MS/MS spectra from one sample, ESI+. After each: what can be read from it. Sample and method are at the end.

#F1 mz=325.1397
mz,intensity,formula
69.0332,100,C4H5O+
81.0332,114,C5H5O+
99.0438,114,C5H7O2+
124.0755,392,C7H10NO+
159.0803,71,C11H11O+
163.0752,74,C10H11O2+
164.0704,112,C9H10NO2+
173.0958,74,C12H13O+
175.0862,76,C10H11N2O+
191.0813,829,C10H11N2O2+
191.1065,93,C12H15O2+
201.0910,86,C13H13O2+
205.0857,73,C12H13O3+
219.1013,78,C13H15O3+
220.0967,71,C12H14NO3+
230.0810,124,C13H12NO3+ (C2H9NO3 lost)
233.0921,182,C12H13N2O3+ (C3H8O3 lost)
247.1077,218,C13H15N2O3+ (C2H6O3 lost)
251.1039,83,
261.1119,123,
262.1076,81,C14H16NO4+ (CH5NO2 lost)
265.1198,100,
275.1024,802,C14H15N2O4+ (CH6O2 lost)
279.1351,145,
293.1132,423,C14H17N2O5+ (CH4O lost)
307.1290,738,C15H19N2O5+ (H2O lost)
308.1127,135,C15H18NO6+ (NH3 lost)
325.1400,999,C15H21N2O6+ (precursor)
-> Composition C15H21N2O6+; not identified further. Estimated probability 1.00. Retention 205 s.

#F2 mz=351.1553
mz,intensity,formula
161.0957,78,C11H13O+
187.1114,76,C13H15O+
189.0906,116,C12H13O2+
199.1116,76,C14H15O+
201.0906,83,C13H13O2+
213.0906,111,C14H13O2+
215.1066,109,C14H15O2+
217.0854,109,C13H13O3+
227.1059,90,C15H15O2+
231.1012,80,C14H15O3+
245.0805,80,C14H13O4+
245.1165,95,C15H17O3+
259.0959,129,C15H15O4+ (C2H8N2O2 lost)
273.1233,115,C15H17N2O3+ (C2H6O3 lost)
274.1070,144,C15H16NO4+ (C2H7NO2 lost)
277.1187,92,C14H17N2O4+ (C3H6O2 lost)
287.0910,93,C16H15O5+ (CH8N2O lost)
287.1275,103,
291.1339,125,C15H19N2O4+ (C2H4O2 lost)
301.1177,78,C16H17N2O4+ (CH6O2 lost)
305.1013,147,C16H17O6+ (CH6N2 lost)
305.1508,88,
306.1331,77,C16H20NO5+ (CH3NO lost)
319.1285,592,C16H19N2O5+ (CH4O lost)
333.0954,94,
333.1439,280,C17H21N2O5+ (H2O lost)
334.1289,79,
351.1551,999,C17H23N2O6+ (precursor)
-> Tentative composition C17H23N2O6+. Estimated probability 0.75. Retention 216 s.

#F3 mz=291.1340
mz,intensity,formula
99.0437,121,C5H7O2+
100.0471,65,
101.0594,57,C5H9O2+
122.0598,56,C7H8NO+
124.0754,58,C7H10NO+
133.1010,129,C10H13+
145.1010,42,C11H13+
157.1010,52,C12H13+
161.0959,58,C11H13O+
162.0912,79,C10H12NO+
185.0959,65,C13H13O+
200.1068,124,C13H14NO+ (C2H5NO3 lost)
202.1223,65,C13H16NO+ (C2H3NO3 lost)
203.1064,51,C13H15O2+ (C2H4N2O2 lost)
212.1068,53,C14H14NO+ (CH5NO3 lost)
217.0857,51,C13H13O3+ (C2H6N2O lost)
217.0970,163,C12H13N2O2+ (C3H6O2 lost)
227.1064,46,
228.1017,144,C14H14NO2+ (CH5NO2 lost)
230.1173,102,C14H16NO2+ (CH3NO2 lost)
231.1012,58,C14H15O3+ (CH4N2O lost)
245.0806,44,C14H13O4+ (CH6N2 lost)
245.1283,999,C14H17N2O2+ (CH2O2 lost)
246.1123,170,C14H16NO3+ (CH3NO lost)
247.1438,43,C14H19N2O2+ (CO2 lost)
273.1232,499,C15H17N2O3+ (H2O lost)
274.1072,300,C15H16NO4+ (NH3 lost)
291.1339,709,C15H19N2O4+ (precursor)
-> Composition C15H19N2O4+; not identified further. Estimated probability 0.99. Retention 218 s.

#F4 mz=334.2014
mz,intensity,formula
101.0229,16,C4H5O3+
105.0697,10,C8H9+
107.0854,8,C8H11+
124.1116,21,C8H14N+
145.1010,9,C11H13+
151.0750,11,C9H11O2+
154.0856,15,C8H12NO2+
157.1009,8,C12H13+
178.0859,12,C10H12NO2+
201.0904,9,C13H13O2+
221.0806,8,C12H13O4+
242.1172,8,
243.1006,9,
253.1062,11,
274.1055,9,
274.1431,8,C16H20NO3+ (C3H8O lost)
281.1017,10,
288.1236,18,
288.1948,9,C18H26NO2+ (CH2O2 lost)
290.2109,11,C18H28NO2+ (CO2 lost)
298.1429,9,
299.1122,12,
302.1013,9,
316.1186,25,
316.1540,18,
316.1901,144,C19H26NO3+ (H2O lost)
317.1139,11,
334.2007,999,C19H28NO4+ (precursor)
-> Composition C19H28NO4+; not identified further. Estimated probability 0.99. Retention 219 s.
Structure candidates for C19H27NO4 [M+H]+, most likely first: Drotebanol, COc1ccc2c(c1OC)C13CCN(C)C(C2)C1(O)CCC(O)C3 (24%); something else (76%)

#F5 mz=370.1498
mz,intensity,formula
159.0803,161,C11H11O+
217.1223,163,C14H17O2+
243.1013,248,C15H15O3+
247.0967,176,C14H15O4+
261.1122,283,C15H17O4+
271.0962,156,C16H15O4+ (CH9NO4 lost)
278.1027,190,
289.1070,422,C16H17O5+ (CH7NO3 lost)
289.1432,219,
292.1181,271,C15H18NO5+ (C2H6O3 lost)
296.1129,153,C14H18NO6+ (C3H6O2 lost)
306.1339,244,C16H20NO5+ (CH2O2 + H2O lost)
307.1174,403,C16H19O6+ (CH5NO2 lost)
310.1282,287,C15H20NO6+ (C2H4O2 lost)
317.1019,390,C17H17O6+ (2 H2O + NH3 lost)
317.1384,278,
320.1132,209,
324.1444,234,C16H22NO6+ (CH2O2 lost)
334.1285,229,C17H20NO6+ (2 H2O lost)
335.1124,939,C17H19O7+ (H2O + NH3 lost)
335.1488,370,
338.1235,324,C16H20NO7+ (CH4O lost)
352.1031,337,
352.1389,612,C17H22NO7+ (H2O lost)
352.1750,192,
353.1231,791,C17H21O8+ (NH3 lost)
353.1593,262,
370.1482,999,C17H24NO8+ (precursor)
-> Composition C17H24NO8+; not identified further. Estimated probability 0.99. Retention 217 s.

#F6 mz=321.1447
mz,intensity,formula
108.0441,459,C6H6NO+
122.0597,150,C7H8NO+
131.0854,77,C10H11+
138.0547,154,C7H8NO2+
140.0703,405,C7H10NO2+
145.1010,68,C11H13+
150.0547,177,C8H8NO2+
173.0956,74,C12H13O+
182.0809,808,C9H12NO3+
187.0752,94,C12H11O2+
187.1113,83,C13H15O+
189.0908,76,C12H13O2+
201.0908,124,C13H13O2+
215.0702,84,C13H11O3+
215.1062,99,C14H15O2+
229.0856,114,C14H13O3+ (C2H8N2O2 lost)
229.1220,95,C15H17O2+ (CH4N2O3 lost)
233.0806,77,C13H13O4+ (C3H8N2O lost)
233.1166,68,C14H17O3+ (C2H4N2O2 lost)
247.0959,67,C14H15O4+ (C2H6N2O lost)
257.1169,91,
261.1237,141,C14H17N2O3+ (C2H4O2 lost)
275.0908,82,C15H15O5+ (CH6N2 lost)
275.1271,117,
279.1338,81,C14H19N2O4+ (C2H2O lost)
289.1183,181,C15H17N2O4+ (CH4O lost)
303.1342,209,C16H19N2O4+ (H2O lost)
321.1446,999,C16H21N2O5+ (precursor)
-> Composition C16H21N2O5+; not identified further. Estimated probability 0.97. Retention 218 s.

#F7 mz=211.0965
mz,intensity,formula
55.0177,230,C3H3O+
71.0489,207,C4H7O+
79.0539,243,C6H7+
81.0332,263,C5H5O+
91.0540,172,C7H7+
93.0697,238,C7H9+
94.0649,370,
95.0489,263,C6H7O+
95.0853,218,C7H11+
105.0697,445,C8H9+
109.0646,331,C7H9O+
119.0601,535,
119.0852,262,C9H11+ (C2H4O4 lost)
123.0802,500,C8H11O+ (C3H4O3 lost)
133.0646,325,C9H9O+ (C2H6O3 lost)
137.0595,184,C8H9O2+ (C3H6O2 lost)
137.1071,174,
147.0802,250,C10H11O+ (CH2O2 + H2O lost)
151.0751,999,C9H11O2+ (C2H4O2 lost)
155.0853,221,
165.0908,666,C10H13O2+ (CH2O2 lost)
169.0857,296,C9H13O3+ (C2H2O lost)
183.0803,176,
183.1168,178,
193.0857,424,C11H13O3+ (H2O lost)
193.1699,318,
195.0915,171,
211.0963,501,C11H15O4+ (precursor)
-> Composition C11H15O4+; not identified further. Estimated probability 1.00. Retention 215 s.

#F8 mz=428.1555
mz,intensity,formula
273.1118,110,C16H17O4+
287.0909,123,C16H15O5+
301.1067,164,C17H17O5+
303.1225,107,C17H19O5+
319.1177,187,C17H19O6+
329.1018,225,C18H17O6+ (CH9NO4 lost)
329.1383,162,
333.0966,161,C17H17O7+ (C2H9NO3 lost)
347.1122,408,C18H19O7+ (CH7NO3 lost)
347.1489,243,
351.1068,116,C17H19O8+ (C2H7NO2 lost)
357.0967,133,C19H17O7+ (H9NO3 lost)
357.1327,112,
361.0923,99,
364.1393,105,C18H22NO7+ (CH2O2 + H2O lost)
365.1230,473,C18H21O8+ (CH5NO2 lost)
365.1593,105,
375.1075,472,C19H19O8+ (2 H2O + NH3 lost)
375.1436,341,
392.1353,127,
393.1180,999,C19H21O9+ (H2O + NH3 lost)
393.1539,414,
396.1286,121,C18H22NO9+ (CH4O lost)
410.1442,311,C19H24NO9+ (H2O lost)
410.1785,114,
411.1282,606,C19H23O10+ (NH3 lost)
411.1633,241,
428.1536,338,C19H26NO10+ (precursor)
-> Composition C19H26NO10+; not identified further. Estimated probability 0.98. Retention 211 s.

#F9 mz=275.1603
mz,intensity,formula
84.0440,409,C4H6NO+
85.0474,201,
86.0597,21,
86.0961,999,C5H12N+
87.0994,704,
130.0496,87,C5H8NO3+
131.0530,55,
142.0495,21,
146.1172,434,C7H16NO2+
147.1206,533,
153.1100,22,
170.0888,21,
185.1363,71,
199.1155,63,
213.1310,92,
259.1366,174,
-> Likely formula C12H22N2O5 ([M+H]+, ion C12H23N2O5+). Estimated probability 0.96. Retention 212 s.

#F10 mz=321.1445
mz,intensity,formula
145.1010,65,C11H13+
147.0803,69,C10H11O+
159.0802,78,C11H11O+
173.0959,87,C12H13O+
187.0752,89,C12H11O2+
187.1113,76,C13H15O+
201.0908,118,C13H13O2+
215.0701,79,C13H11O3+
215.1064,105,C14H15O2+
216.1017,80,C13H14NO2+
229.0856,115,C14H13O3+ (C2H8N2O2 lost)
229.1220,72,C15H17O2+ (CH4N2O3 lost)
231.1013,70,C14H15O3+ (C2H6N2O2 lost)
233.1282,521,C13H17N2O2+ (C3H4O3 lost)
247.0959,79,C14H15O4+ (C2H6N2O lost)
257.1169,78,
258.1120,69,C15H16NO3+ (CH5NO2 lost)
261.1234,133,C14H17N2O3+ (C2H4O2 lost)
275.0909,108,C15H15O5+ (CH6N2 lost)
275.1267,81,
275.1394,136,C15H19N2O3+ (CH2O2 lost)
276.1228,87,C15H18NO4+ (CH3NO lost)
279.1341,113,C14H19N2O4+ (C2H2O lost)
289.1181,165,C15H17N2O4+ (CH4O lost)
303.0981,70,
303.1339,223,C16H19N2O4+ (H2O lost)
304.1176,81,C16H18NO5+ (NH3 lost)
321.1445,999,C16H21N2O5+ (precursor)
-> Composition C16H21N2O5+; not identified further. Estimated probability 0.99. Retention 210 s.

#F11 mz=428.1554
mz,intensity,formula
257.1171,122,C16H17O3+
273.1117,118,C16H17O4+
287.0911,113,C16H15O5+
301.1070,233,C17H17O5+
303.1225,119,C17H19O5+
305.1018,112,C16H17O6+
319.1174,182,C17H19O6+
329.1021,246,C18H17O6+ (CH9NO4 lost)
329.1380,232,
333.0966,159,C17H17O7+ (C2H9NO3 lost)
333.1331,125,C18H21O6+ (CH5NO4 lost)
347.1122,500,C18H19O7+ (CH7NO3 lost)
347.1483,278,
357.0967,120,C19H17O7+ (H9NO3 lost)
357.1331,194,
365.1229,511,C18H21O8+ (CH5NO2 lost)
365.1589,134,
375.1075,523,C19H19O8+ (2 H2O + NH3 lost)
375.1436,446,
379.1023,117,C18H19O9+ (CH7NO lost)
393.0823,124,
393.1178,999,C19H21O9+ (H2O + NH3 lost)
393.1538,593,
410.1437,300,C19H24NO9+ (H2O lost)
410.1779,152,
411.1287,663,C19H23O10+ (NH3 lost)
411.1642,277,
428.1530,435,C19H26NO10+ (precursor)
-> Composition C19H26NO10+; not identified further. Estimated probability 0.98. Retention 219 s.

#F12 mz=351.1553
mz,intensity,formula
108.0441,86,C6H6NO+
124.0755,63,C7H10NO+
137.0594,58,C8H9O2+
164.0703,60,C9H10NO2+
175.0751,55,C11H11O2+
182.0809,151,C9H12NO3+
184.0967,68,C9H14NO3+
189.0908,53,C12H13O2+
199.0751,57,C13H11O2+
201.0909,67,C13H13O2+
213.0908,60,C14H13O2+
217.0858,66,C13H13O3+
227.1064,54,C15H15O2+
231.1010,72,C14H15O3+
245.0805,56,C14H13O4+
259.0961,88,C15H15O4+ (C2H8N2O2 lost)
273.1116,54,C16H17O4+ (CH6N2O2 lost)
287.0913,81,C16H15O5+ (CH8N2O lost)
287.1277,71,
291.1342,133,C15H19N2O4+ (C2H4O2 lost)
301.1181,88,C16H17N2O4+ (CH6O2 lost)
305.1014,87,C16H17O6+ (CH6N2 lost)
305.1503,73,
319.1286,210,C16H19N2O5+ (CH4O lost)
333.1080,172,
333.1445,289,C17H21N2O5+ (H2O lost)
334.1285,104,C17H20NO6+ (NH3 lost)
351.1552,999,C17H23N2O6+ (precursor)
-> Composition C17H23N2O6+; not identified further. Estimated probability 1.00. Retention 204 s.

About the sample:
MS platform: Orbitrap Fusion Lumos
Preparation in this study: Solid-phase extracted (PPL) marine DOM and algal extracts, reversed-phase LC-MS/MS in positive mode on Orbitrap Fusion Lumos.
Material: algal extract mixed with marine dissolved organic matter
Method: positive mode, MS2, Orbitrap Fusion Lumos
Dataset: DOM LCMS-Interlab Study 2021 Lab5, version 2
